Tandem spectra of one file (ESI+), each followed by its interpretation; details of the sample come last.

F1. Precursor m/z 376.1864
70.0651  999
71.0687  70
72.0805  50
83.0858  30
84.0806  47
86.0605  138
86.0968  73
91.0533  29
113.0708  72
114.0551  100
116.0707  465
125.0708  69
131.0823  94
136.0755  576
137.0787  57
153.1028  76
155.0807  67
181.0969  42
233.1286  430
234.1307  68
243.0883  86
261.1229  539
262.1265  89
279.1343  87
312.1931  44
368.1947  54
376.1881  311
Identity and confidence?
C19H26N3O5+; most likely C19H25N3O5 as [M+H]+. No structure assigned. (p = 0.97). tR 1.1 min.
Candidates for C19H25N3O5 [M+H]+, with the chance of each: Pro-Tyr-Pro, O=C(NC(Cc1ccc(O)cc1)C(=O)N1CCCC1C(=O)O)C1CCCN1 46%; Tyr-Pro-Pro, NC(Cc1ccc(O)cc1)C(=O)N1CCCC1C(=O)N1CCCC1C(=O)O 6%; not listed 48%
Fragment ions: 376.1881 = C19H26N3O5+ (precursor); 279.1343 = C14H19N2O4+ (loss of C5H7NO); 261.1229 = C14H17N2O3+; 233.1286 = C13H17N2O2+; 181.0969 = C9H13N2O2+; 155.0807 = C7H11N2O2+; 153.1028 = C8H13N2O+; 136.0755 = C8H10NO+; 131.0823 = C5H11N2O2+; 125.0708 = C6H9N2O+; 116.0707 = C5H10NO2+; 114.0551 = C5H8NO2+; 113.0708 = C5H9N2O+; 86.0968 = C5H12N+; 86.0605 = C4H8NO+; 84.0806 = C5H10N+; 72.0805 = C4H10N+; 70.0651 = C4H8N+

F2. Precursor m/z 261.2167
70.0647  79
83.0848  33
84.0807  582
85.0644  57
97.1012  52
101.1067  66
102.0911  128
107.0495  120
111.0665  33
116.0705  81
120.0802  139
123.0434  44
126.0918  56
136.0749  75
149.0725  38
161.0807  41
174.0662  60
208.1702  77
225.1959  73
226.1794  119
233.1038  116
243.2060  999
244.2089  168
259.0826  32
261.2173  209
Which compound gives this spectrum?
C13H29N2O3+; most likely C13H28N2O3 as [M+H]+. No structure assigned. (p = 0.71). tR 1.5 min.
Fragment ions: 261.2173 = C13H29N2O3+ (precursor); 243.2060 = C13H27N2O2+ (loss of H2O); 226.1794 = C13H24NO2+ (loss of H2O + NH3); 225.1959 = C13H25N2O+ (loss of 2 H2O); 208.1702 = C13H22NO+ (loss of 2 H2O + NH3); 136.0749 = C8H10NO+; 126.0918 = C7H12NO+; 123.0434 = C7H7O2+; 120.0802 = C8H10N+; 116.0705 = C5H10NO2+; 107.0495 = C7H7O+; 102.0911 = C5H12NO+; 101.1067 = C5H13N2+; 97.1012 = C7H13+; 85.0644 = C5H9O+; 84.0807 = C5H10N+; 70.0647 = C4H8N+

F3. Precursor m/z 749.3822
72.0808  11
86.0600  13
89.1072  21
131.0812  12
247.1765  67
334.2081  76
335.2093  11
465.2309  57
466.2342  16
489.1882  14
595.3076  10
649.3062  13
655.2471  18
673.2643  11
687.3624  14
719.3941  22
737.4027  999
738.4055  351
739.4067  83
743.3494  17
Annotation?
No confident match or formula. tR 2.9 min.

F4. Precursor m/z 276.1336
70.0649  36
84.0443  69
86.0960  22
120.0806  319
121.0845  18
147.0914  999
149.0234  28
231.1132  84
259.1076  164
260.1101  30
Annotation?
Composition C14H18N3O3+; not identified further. (p = 0.99). tR 1.5 min.
Fragment ions: 259.1076 = C14H15N2O3+ (loss of NH3); 231.1132 = C13H15N2O2+ (loss of CH3NO); 147.0914 = C9H11N2+; 120.0806 = C8H10N+; 84.0443 = C4H6NO+

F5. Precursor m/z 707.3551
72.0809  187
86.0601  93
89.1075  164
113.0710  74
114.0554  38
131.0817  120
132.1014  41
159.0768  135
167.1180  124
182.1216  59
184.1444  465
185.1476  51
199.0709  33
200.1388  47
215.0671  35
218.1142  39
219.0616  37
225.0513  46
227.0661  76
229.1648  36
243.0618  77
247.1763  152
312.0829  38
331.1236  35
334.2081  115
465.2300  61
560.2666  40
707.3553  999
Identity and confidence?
C28H51N8O13+; most likely C28H50N8O13 as [M+H]+. No structure assigned. (p = 0.97). tR 1.3 min.
Fragment ions: 707.3553 = C28H51N8O13+ (precursor); 560.2666 = C22H38N7O10+; 334.2081 = C13H28N5O5+; 247.1763 = C10H23N4O3+; 229.1648 = C10H21N4O2+; 227.0661 = C9H11N2O5+; 218.1142 = C9H12N7+; 215.0671 = C9H7N6O+; 200.1388 = C9H18N3O2+; 199.0709 = C8H11N2O4+; 184.1444 = C9H18N3O+; 167.1180 = C9H15N2O+; 159.0768 = C6H11N2O3+; 132.1014 = C6H14NO2+; 131.0817 = C5H11N2O2+; 114.0554 = C5H8NO2+; 113.0710 = C5H9N2O+; 89.1075 = C4H13N2+; 86.0601 = C4H8NO+; 72.0809 = C4H10N+

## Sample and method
Organism or sample type: Burkholderia cenocepacia
MS platform: impact II
Medium: M9 minimal medium
Extract: C18 SPE
Strain: K56-2
Method: positive mode, impact II
Genotype: hmgA mutant (pyomelanin-producing)
Title: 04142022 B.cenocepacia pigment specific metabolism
